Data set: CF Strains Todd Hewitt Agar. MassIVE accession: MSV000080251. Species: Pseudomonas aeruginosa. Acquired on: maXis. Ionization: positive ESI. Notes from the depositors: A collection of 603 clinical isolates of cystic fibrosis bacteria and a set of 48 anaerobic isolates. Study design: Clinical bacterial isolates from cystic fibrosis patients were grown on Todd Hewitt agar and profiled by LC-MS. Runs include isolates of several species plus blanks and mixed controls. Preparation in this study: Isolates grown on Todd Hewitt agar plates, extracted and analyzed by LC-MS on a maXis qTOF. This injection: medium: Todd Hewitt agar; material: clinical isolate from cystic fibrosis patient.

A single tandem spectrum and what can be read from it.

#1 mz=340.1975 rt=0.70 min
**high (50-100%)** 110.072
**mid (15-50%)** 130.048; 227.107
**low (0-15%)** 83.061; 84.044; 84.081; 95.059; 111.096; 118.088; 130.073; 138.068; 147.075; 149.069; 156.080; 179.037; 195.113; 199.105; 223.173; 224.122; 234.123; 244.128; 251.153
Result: C15H26N5O4+; most likely C15H25N5O4 as [M+H]+. No structure assigned.
Fragment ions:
  83.061 C4H7N2+
  84.044 C4H6NO+
  84.081 C5H10N+
  147.075 C5H11N2O3+
  156.080 C11H10N+
  195.113 C10H15N2O2+
  234.123 C12H16N3O2+
  244.128 C10H18N3O4+ (loss of C5H8N2)
Structure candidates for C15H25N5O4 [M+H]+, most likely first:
  0.06 CCC(C)C(N)C(=O)NC(Cc1cnc[nH]1)C(=O)NC(C)C(=O)O
  0.06 CC(C)CC(N)C(=O)NC(Cc1cnc[nH]1)C(=O)NC(C)C(=O)O
  0.04 CC(C)CC(N)C(=O)NC(C)C(=O)NC(Cc1cnc[nH]1)C(=O)O
  0.84 something else
